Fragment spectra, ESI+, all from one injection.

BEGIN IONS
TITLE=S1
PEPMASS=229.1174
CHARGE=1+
211.1075 313 C10H15N2O3+ (loss of H2O)
183.1124 653 C9H15N2O2+ (loss of CH2O2)
181.0966 604 C9H13N2O2+ (loss of CH4O2)
109.1008 461 C8H13+ (loss of C2H4N2O4)
95.0853 294 C7H11+ (loss of C3H6N2O4)
86.0962 371 C5H12N+ (loss of C5H5NO4)
84.0442 727 C4H6NO+ (loss of C6H11NO3)
81.0697 352 C6H9+ (loss of C4H8N2O4)
72.0806 917 C4H10N+ (loss of C6H7NO4)
70.0650 999 C4H8N+ (loss of C6H9NO4)
69.0698 324 C5H9+ (loss of C5H8N2O4)
67.0542 450 C5H7+ (loss of C5H10N2O4)
57.0700 662 C4H9+ (loss of C6H8N2O4)
55.0544 329 C4H7+ (loss of C6H10N2O4)
END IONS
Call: Ion C10H17N2O4+, likely [M+H]+ of C10H16N2O4; structure open. Confidence 0.82. tR 0.1 min.

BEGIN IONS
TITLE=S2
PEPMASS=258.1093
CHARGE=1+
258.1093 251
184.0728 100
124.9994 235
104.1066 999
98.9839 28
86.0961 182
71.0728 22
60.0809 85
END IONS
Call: Unassigned. tR 0.3 min.

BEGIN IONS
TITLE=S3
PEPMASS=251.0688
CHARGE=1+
251.0686 149 C8H15N2O5S+ precursor
215.0478 664 C8H11N2O3S+ (loss of 2 H2O)
203.0477 191 C7H11N2O3S+ (loss of CH4O2)
169.0601 934 C7H9N2O3+ (loss of CH6O2S)
130.0318 85 C5H8NOS+ (loss of C3H7NO4)
125.0706 280 C6H9N2O+ (loss of C2H6O4S)
114.0368 113 C5H8NS+ (loss of C3H7NO5)
112.0212 999 C5H6NS+ (loss of C3H9NO5)
104.0525 807 C4H10NS+ (loss of C4H5NO5)
102.0547 93 C4H8NO2+ (loss of C4H7NO3S)
100.0212 473 C4H6NS+ (loss of C4H9NO5)
84.0441 101 C4H6NO+ (loss of C4H9NO4S)
61.0107 319 C2H5S+ (loss of C6H10N2O5)
56.0496 624 C3H6N+ (loss of C5H9NO5S)
END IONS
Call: The ion is C8H15N2O5S+. Confidence 0.97. tR 0.3 min.

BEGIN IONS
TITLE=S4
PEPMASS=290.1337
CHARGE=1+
273.1074 257 C11H17N2O6+ (loss of NH3)
272.1233 498 C11H18N3O5+ (loss of H2O)
241.0809 116 C10H13N2O5+ (loss of CH7NO)
162.0756 121 C6H12NO4+ (loss of C5H8N2O2)
144.0652 86 C6H10NO3+ (loss of C5H10N2O3)
143.1175 94 C7H15N2O+ (loss of C4H5NO5)
130.0495 175 C5H8NO3+ (loss of C6H12N2O3)
126.0910 93 C7H12NO+ (loss of C4H8N2O5)
116.0703 139 C5H10NO2+ (loss of C6H10N2O4)
84.0806 100 C5H10N+
84.0442 999 C4H6NO+
83.0601 427 C4H7N2+
72.0806 246 C4H10N+
70.0650 186 C4H8N+
END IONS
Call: Ion C11H20N3O6+, likely [M+H]+ of C11H19N3O6; structure open. Class: Carboxylic acids and derivatives. Confidence 0.99. tR 0.4 min.

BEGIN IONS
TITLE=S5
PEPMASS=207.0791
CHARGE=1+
207.0794 90 C7H15N2O3S+ precursor
161.0736 146 C6H13N2OS+ (loss of CH2O2)
159.0759 510 C6H11N2O3+ (loss of CH4S)
150.0579 999 C5H12NO2S+ from *NC(CCSC)C(=O)O
133.0314 584 C5H9O2S+ from *C(CCSC)C(=O)O
113.0706 843 C5H9N2O+ (loss of C2H6O2S)
104.0525 756 C4H10NS+ (loss of C3H5NO3)
102.0547 171 C4H8NO2+ (loss of C3H7NOS)
84.0441 68 C4H6NO+ (loss of C3H9NO2S)
74.0598 118 C3H8NO+ (loss of C4H7NO2S)
68.0494 87 C4H6N+ (loss of C3H9NO3S)
61.0107 260 C2H5S+ (loss of C5H10N2O3)
60.0444 98 C2H6NO+ (loss of C5H9NO2S)
56.0496 595 C3H6N+ (loss of C4H9NO3S)
END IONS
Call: C7H14N2O3S, seen as [M+H]+. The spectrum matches Glycyl-dl-methionine, CSCCC(NC(=O)CN)C(=O)O (MSI level 2). tR 0.4 min.

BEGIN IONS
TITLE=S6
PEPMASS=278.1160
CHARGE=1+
261.0895 515 C10H17N2O4S+ (loss of NH3)
260.1056 999 C10H18N3O3S+ (loss of H2O)
215.0841 87 C9H15N2O2S+ (loss of CH5NO2)
213.0863 286 C9H13N2O4+ (loss of CH7NS)
167.0809 426 C8H11N2O2+ (loss of C2H9NO2S)
150.0578 396 C5H12NO2S+ (loss of C5H8N2O2)
133.0313 185 C5H9O2S+ (loss of C5H11N3O2)
130.0495 91 C5H8NO3+ (loss of C5H12N2OS)
104.0525 238 C4H10NS+ (loss of C6H10N2O4)
101.0707 101 C4H9N2O+ (loss of C6H11NO3S)
84.0441 937 C4H6NO+ (loss of C6H14N2O3S)
83.0601 870 C4H7N2+ (loss of C6H13NO4S)
61.0107 132 C2H5S+
56.0496 325 C3H6N+
END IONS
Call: Ion C10H20N3O4S+, likely [M+H]+ of C10H19N3O4S; structure open. Confidence 1.00. tR 0.4 min.
Structure candidates for C10H19N3O4S [M+H]+, most likely first: Gln-Met, CSCCC(NC(=O)C(N)CCC(N)=O)C(=O)O (0.45) | none of these (0.55)

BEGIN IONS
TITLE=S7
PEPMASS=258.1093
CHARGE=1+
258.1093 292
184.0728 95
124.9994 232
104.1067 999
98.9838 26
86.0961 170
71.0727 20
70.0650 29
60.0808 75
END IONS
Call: Unassigned. tR 0.4 min.

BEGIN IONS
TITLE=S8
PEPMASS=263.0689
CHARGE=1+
263.0690 282 C9H15N2O5S+ precursor
245.0585 140 C9H13N2O4S+ (loss of H2O)
199.0532 62 C8H11N2O2S+ (loss of CH2O2 + H2O)
170.0266 242 C7H8NO2S+ (loss of C2H7NO3)
160.0423 112 C6H10NO2S+ (loss of C3H5NO3)
142.0318 999 C6H8NOS+ (loss of C3H7NO4)
116.0162 108 C4H6NOS+ (loss of C5H9NO4)
114.0369 172 C5H8NS+ (loss of C4H7NO5)
97.0104 95 C5H5S+ (loss of C4H10N2O5)
85.0282 196 C4H5O2+ (loss of C5H10N2O3S)
84.0442 101 C4H6NO+ (loss of C5H9NO4S)
80.0493 230 C5H6N+ (loss of C4H9NO5S)
76.0214 60 C2H6NS+ (loss of C7H9NO5)
58.9951 54 C2H3S+
END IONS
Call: The ion is C9H15N2O5S+. Class: Carboxylic acids and derivatives. Confidence 0.99. tR 0.5 min.
Structure candidates for C9H16N2O6S [M+H-H2O]+, most likely first: O=C(O)CCC(O)NC(CS)C(=O)NCC(=O)O (in silico) (0.16) | none of these (0.84)

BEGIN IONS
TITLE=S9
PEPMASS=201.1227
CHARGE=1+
201.1226 152 C9H17N2O3+ precursor
175.1184 21
173.1280 45 C8H17N2O2+ (loss of CO)
155.0809 26
130.0859 999 C6H12NO2+ (loss of C3H5NO)
90.0547 56 C3H8NO2+ (loss of C6H9NO)
86.0961 193 C5H12N+ (loss of C4H5NO3)
84.0806 41 C5H10N+ (loss of C4H7NO3)
84.0441 118 C4H6NO+ (loss of C5H11NO2)
81.0697 31
72.0806 63 C4H10N+ (loss of C5H7NO3)
70.0650 541 C4H8N+ (loss of C5H9NO3)
69.0697 30
60.0445 29
END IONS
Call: The ion is C9H17N2O3+. Class: Carboxylic acids and derivatives. Confidence 0.99. tR 0.5 min.

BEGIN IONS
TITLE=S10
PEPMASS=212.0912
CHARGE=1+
195.0756 219
193.9295 293
188.9241 150
166.0857 633 C9H12NO2+ (loss of CH2O2)
142.9815 327
125.0706 208
124.0390 191 C6H6NO2+ (loss of C4H8O2)
120.0804 271 C8H10N+ (loss of C2H4O4)
116.9658 175
110.0233 999 C5H4NO2+ (loss of C5H10O2)
98.0234 221 C4H4NO2+ (loss of C6H10O2)
84.0805 225 C5H10N+ (loss of C5H4O4)
70.0650 212 C4H8N+ (loss of C6H6O4)
69.0698 651 C5H9+ (loss of C5H5NO4)
END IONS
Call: Ion C10H14NO4+, likely [M+H]+ of C10H13NO4; structure open. Confidence 0.96. tR 0.6 min.
Structure candidates for C10H13NO4 [M+H]+, most likely first: 6-Maleimidocaproic acid, O=C(O)CCCCCN1C(=O)C=CC1=O (0.39) | 2-(2,5-dioxopyrrol-1-yl)-4-methylpentanoic acid, CC(C)CC(C(=O)O)N1C(=O)C=CC1=O (0.09) | 2-(2,5-dioxopyrrol-1-yl)-3-methylpentanoic acid, CCC(C)C(C(=O)O)N1C(=O)C=CC1=O (0.04) | 2-(2,5-dioxopyrrol-1-yl)hexanoic acid, CCCCC(C(=O)O)N1C(=O)C=CC1=O (0.03) | none of these (0.45)

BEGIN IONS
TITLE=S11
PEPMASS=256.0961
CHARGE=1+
233.0232 166
228.1018 959 C14H14NO2+ (loss of CO)
210.0913 375 C14H12NO+ (loss of CH2O2)
182.0960 999 C13H12N+ (loss of C2H2O3)
180.0801 241 C13H10N+ (loss of C2H4O3)
167.0728 231 C12H9N+•
165.0693 420 C13H9+ (loss of C2H5NO3)
115.0537 153 C9H7+ (loss of C6H7NO3)
88.0753 187
86.0961 207
84.0441 164 C4H6NO+ (loss of C11H8O2)
70.0651 312 C4H8N+ (loss of C11H6O3)
69.0696 159 C5H9+ (loss of C10H5NO3)
57.0700 232
END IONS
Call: Ion formula probably C15H14NO3+. Confidence 0.61. tR 1.0 min.
Structure candidates for C15H13NO3 [M+H]+, most likely first: O=Cc1ccc2n1C(Cc1ccccc1)C(=O)OC2 (0.45) | Amfenac, Nc1c(CC(=O)O)cccc1C(=O)c1ccccc1 (0.05) | none of these (0.50)

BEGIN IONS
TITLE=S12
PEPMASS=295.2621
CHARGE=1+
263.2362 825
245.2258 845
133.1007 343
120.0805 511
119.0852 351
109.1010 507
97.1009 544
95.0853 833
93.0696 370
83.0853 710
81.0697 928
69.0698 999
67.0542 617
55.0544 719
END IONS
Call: Unassigned. tR 1.0 min.

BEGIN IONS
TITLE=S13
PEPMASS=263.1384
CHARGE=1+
263.1389 270 C14H19N2O3+ precursor
245.2256 21
206.9762 35
150.0580 75
133.0313 17
109.1009 16
104.0525 17
95.0853 26
86.0962 699 C5H12N+ (loss of C9H7NO3)
81.0697 32
70.0650 999 C4H8N+ (loss of C10H11NO3)
69.0698 78 C5H9+ (loss of C9H10N2O3)
67.0542 23
56.0496 16
END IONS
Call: The ion is C14H19N2O3+. Class: Carboxylic acids and derivatives. Confidence 0.99. tR 1.6 min.

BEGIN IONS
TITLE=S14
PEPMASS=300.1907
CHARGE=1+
300.1903 145 C14H26N3O4+ precursor
229.1542 302 C11H21N2O3+ (loss of C3H5NO)
215.1267 20
187.1074 56 C8H15N2O3+ (loss of C6H11NO)
183.1489 37 C10H19N2O+ (loss of C4H7NO3)
169.0967 123 C8H13N2O2+ (loss of C6H13NO2)
141.1016 131 C7H13N2O+ (loss of C7H13NO3)
116.0703 98 C5H10NO2+ (loss of C9H16N2O2)
86.0961 161 C5H12N+
84.0804 21
72.0806 47
70.0650 999 C4H8N+
69.0697 20 C5H9+
57.0699 22
END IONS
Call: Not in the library, but it fragments like diprotin A (CCC(C)C(N)C(=O)N1CCCC1C(=O)NC(C(=O)O)C(C)CC) offset by -42.0470 = -C3H6. Ion C14H26N3O4+, neutral C14H25N3O4. The scaffold is a hypothesis. tR 1.6 min.

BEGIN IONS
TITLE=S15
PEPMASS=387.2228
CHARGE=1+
229.1543 26
217.1178 529 C9H17N2O4+ (loss of C8H14N2O2)
199.1074 28
143.1175 79 C7H15N2O+
129.1019 72 C6H13N2O+
116.0703 53 C5H10NO2+
110.0710 43 C5H8N3+
86.0962 316 C5H12N+
84.0806 133 C5H10N+
84.0442 59 C4H6NO+
74.0599 27
72.0806 133 C4H10N+
70.0650 999 C4H8N+
60.0445 27
END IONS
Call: Ion C17H31N4O6+, likely [M+H]+ of C17H30N4O6; structure open. Class: Polypeptides. Confidence 0.99. tR 2.1 min.
Structure candidates for C17H30N4O6 [M+H]+, most likely first: CCC(C)C(NC(=O)CN)C(=O)N1CCCC1C(=O)NC(C(=O)O)C(C)O (in silico) (0.07) | CC(C)CC(NC(=O)CN)C(=O)N1CCCC1C(=O)NC(C(=O)O)C(C)O (in silico) (0.03) | none of these (0.90)

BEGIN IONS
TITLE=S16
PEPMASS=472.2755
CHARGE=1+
472.2767 140 C21H38N5O7+ precursor
397.2432 77 C19H33N4O5+ (loss of C2H5NO2)
298.1753 126 C14H24N3O4+ (loss of C7H14N2O3)
280.1648 80 C14H22N3O3+ (loss of C7H16N2O4)
185.0916 157 C8H13N2O3+
167.0810 144 C8H11N2O2+
157.0967 125 C7H13N2O2+
129.1019 73 C6H13N2O+
110.0710 95 C5H8N3+
86.0962 462 C5H12N+
84.0806 122 C5H10N+
84.0442 75 C4H6NO+
72.0806 180 C4H10N+
70.0650 999 C4H8N+
END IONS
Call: Ion C21H38N5O7+, likely [M+H]+ of C21H37N5O7; structure open. Class: Polypeptides. Confidence 0.98. tR 2.2 min.
Structure candidates for C21H37N5O7 [M+H]+, most likely first: CCC(C)C(NC(=O)C(CO)NC(=O)C1CCCN1)C(=O)NC(C(=O)NCC(=O)O)C(C)C (in silico) (0.10) | CC(C)CC(NC(=O)C(CO)NC(=O)C1CCCN1)C(=O)NC(C(=O)NCC(=O)O)C(C)C (in silico) (0.03) | none of these (0.87)

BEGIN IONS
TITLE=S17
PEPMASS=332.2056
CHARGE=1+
219.1131 146
202.0859 232
201.1231 360
173.1279 649
160.0745 142 C10H10NO+ (loss of C6H20O5)
132.1016 119 C6H14NO2+
128.1068 116 C7H14NO+
86.0962 836 C5H12N+
85.0282 999 C4H5O2+
74.0600 188 C3H8NO+
72.0807 460 C4H10N+
70.0649 116 C4H8N+
69.0699 109 C5H9+
60.0808 116 C3H10N+
END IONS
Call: [M+H]+ of CAR 9:1;O2, C16H29NO6 (rule-based lipid annotation). tR 2.4 min.

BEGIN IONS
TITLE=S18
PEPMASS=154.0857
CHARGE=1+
154.0859 999 C8H12NO2+ precursor
137.0959 163
136.0755 431 C8H10NO+ (loss of H2O)
130.9816 111
126.0910 284 C7H12NO+ (loss of CO)
126.0546 154 C6H8NO2+ (loss of C2H4)
113.0342 225
112.9993 109
109.1010 149
109.0644 175 C7H9O+ (loss of CH3NO)
108.0805 426 C7H10N+ (loss of CH2O2)
108.0441 196 C6H6NO+ (loss of C2H6O)
84.0806 118 C5H10N+ (loss of C3H2O2)
80.0493 129 C5H6N+ (loss of C3H6O2)
END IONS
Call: The ion is C8H12NO2+. May be an in-source fragment. Confidence 0.99. tR 2.5 min.

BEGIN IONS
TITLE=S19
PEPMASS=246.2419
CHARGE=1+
246.2421 999 C14H32NO2+ precursor
228.2317 56 C14H30NO+ (loss of H2O)
228.0471 27
212.0702 32
205.1304 25
113.0342 28
106.0860 81
102.0910 36
88.0754 131
87.0995 24
86.0961 43
85.0281 43
70.0650 95
57.0700 53 C4H9+ (loss of C10H23NO2)
END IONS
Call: The ion is C14H32NO2+. Confidence 1.00. tR 2.6 min.

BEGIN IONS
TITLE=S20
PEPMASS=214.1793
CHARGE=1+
191.1454 166
179.1426 192 C12H19O+ (loss of H2O + NH3)
161.1319 325 C12H17+ (loss of 2 H2O + NH3)
109.1010 228 C8H13+ (loss of C4H11NO2)
95.0853 999 C7H11+ (loss of C5H13NO2)
83.0854 170 C6H11+ (loss of C6H13NO2)
81.0697 524 C6H9+ (loss of C6H15NO2)
79.0208 158
72.0806 159 C4H10N+ (loss of C8H14O2)
70.0651 166 C4H8N+ (loss of C8H16O2)
69.0698 250 C5H9+ (loss of C7H15NO2)
67.0542 332 C5H7+ (loss of C7H17NO2)
61.0105 231
55.0545 229 C4H7+ (loss of C8H17NO2)
END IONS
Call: The ion is C12H24NO2+. Confidence 0.99. tR 2.6 min.

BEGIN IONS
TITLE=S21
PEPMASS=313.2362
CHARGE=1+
295.2260 999 C18H31O3+ (loss of H2O)
277.2155 500 C18H29O2+ (loss of 2 H2O)
169.1219 170 C10H17O2+ (loss of C8H16O2)
141.1270 449
109.1009 161 C8H13+
107.0852 152 C8H11+
99.0802 185 C6H11O+
97.1009 128 C7H13+
95.0853 160 C7H11+
93.0696 205 C7H9+
81.0697 291 C6H9+
71.0854 374 C5H11+
67.0542 323 C5H7+
55.0544 180 C4H7+
END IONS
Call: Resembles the [M+H]+ spectrum of FA 18:2;O (m/z 297.2424); the precursor differs by +O. So [M+H]+ of C18H32O4. The link is tentative. tR 2.7 min.

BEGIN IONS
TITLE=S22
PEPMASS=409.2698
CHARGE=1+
169.0255 733 C9H6NaO2+
112.9995 999
111.1165 31
109.1009 31
97.1010 84 C7H13+
95.0852 52 C7H11+
83.0852 99 C6H11+
81.0695 46 C6H9+
71.0855 42 C5H11+
69.0698 83 C5H9+
67.0541 32
57.0700 64 C4H9+
57.0336 102 C3H5O+
55.0544 78 C4H7+
END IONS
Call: The ion is C25H38NaO3+. This ion alone may not settle the call. Confidence 0.96. tR 2.7 min.

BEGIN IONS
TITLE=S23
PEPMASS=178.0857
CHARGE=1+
178.0849 999 C10H12NO2+ precursor
150.0906 150 C9H12NO+ (loss of CO)
150.0542 111 C8H8NO2+ (loss of C2H4)
137.0456 412
136.0748 120 C8H10NO+ (loss of C2H2O)
132.0803 299 C9H10N+ (loss of CH2O2)
122.0596 180 C7H8NO+ (loss of C3H4O)
119.0489 597 C8H7O+ (loss of C2H5NO)
109.0280 148 C6H5O2+ (loss of C4H7N)
105.0696 174 C8H9+ (loss of C2H3NO2)
91.0539 505 C7H7+ (loss of C3H5NO2)
88.0213 346
69.0331 130 C4H5O+ (loss of C6H7NO)
58.0653 244 C3H8N+ (loss of C7H4O2)
END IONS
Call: The ion is C10H12NO2+. Confidence 1.00. tR 3.2 min.
Structure candidates, most likely first: N-Acetyldopamine, CC(=O)NCCc1ccc(O)c(O)c1 as [M+H-H2O]+ (0.13) | CN1CC23CC1C=CC2=CC(=O)O3 as [M+H]+ (0.03) | none of these (0.84)

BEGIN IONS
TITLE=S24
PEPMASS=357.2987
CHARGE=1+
339.2887 535 C21H39O3+ (loss of H2O)
265.2510 632 C18H33O+ (loss of C3H8O3)
264.2681 464
247.2413 492 C18H31+ (loss of C3H10O4)
184.0729 999
135.1165 456 C10H15+
121.1008 558 C9H13+
95.0853 662 C7H11+
93.0696 438 C7H9+
83.0853 482 C6H11+
81.0697 747 C6H9+
69.0698 635 C5H9+
67.0542 537 C5H7+
55.0544 474 C4H7+
END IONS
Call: Ion C21H41O4+; neutral C21H40O4, RDBE 2; structure open. tR 3.2 min.

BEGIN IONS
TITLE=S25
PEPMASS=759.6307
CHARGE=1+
185.0762 18
184.0729 999 C5H15NO4P+
124.9995 211 C2H6O4P+
104.1070 22
98.9838 29
86.0962 290 C5H12N+
71.0728 39
60.0809 54 C3H10N+
59.0492 26
END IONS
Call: [M+H]+ of SM 38:1;O2, C43H87N2O6P. Confidence 0.95. tR 4.0 min.

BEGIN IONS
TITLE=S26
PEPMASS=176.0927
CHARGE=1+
176.0926 999 C8H10N5+ precursor
149.0816 364 C7H9N4+ (loss of HCN)
136.0741 759 C6H8N4+•
135.0786 713 C7H9N3+•
135.0662 745 C6H7N4+ (loss of C2H3N)
134.0710 869 C7H8N3+ (loss of CH2N2)
120.0806 146
108.0557 188 C5H6N3+ (loss of C3H4N2)
105.0697 205
95.0602 270 C5H7N2+ (loss of C3H3N3)
94.0524 196 C5H6N2+•
93.0446 309 C5H5N2+ (loss of C3H5N3)
82.0524 434
67.0290 157 C3H3N2+ (loss of C5H7N3)
END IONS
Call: The ion is C8H10N5+. Confidence 0.99. tR 5.4 min.

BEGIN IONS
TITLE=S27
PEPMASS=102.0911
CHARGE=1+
102.0911 999 C5H12NO+ precursor
87.0677 118
85.0282 201
84.0806 72 C5H10N+ (loss of H2O)
74.0963 363 C4H12N+ (loss of CO)
72.0807 80 C4H10N+ (loss of CH2O)
60.0639 190
60.0445 129 C2H6NO+ (loss of C3H6)
59.0731 174
59.0605 227
58.0653 369 C3H8N+ (loss of C2H4O)
57.0700 183 C4H9+ (loss of CH3NO)
57.0449 48
56.0497 329 C3H6N+ (loss of C2H6O)
END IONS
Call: The ion is C5H12NO+. Confidence 0.99. tR 5.5 min.

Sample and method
Species: Mus musculus
Instrument: Q Exactive
Study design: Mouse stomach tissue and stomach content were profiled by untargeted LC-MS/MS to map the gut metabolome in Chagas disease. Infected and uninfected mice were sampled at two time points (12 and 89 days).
Time: 89 days
Health: uninfected
Stomach position: left
Method: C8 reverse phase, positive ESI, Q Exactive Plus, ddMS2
Material: stomach tissue
Title: Mice GIMap Stomach Positive
MassIVE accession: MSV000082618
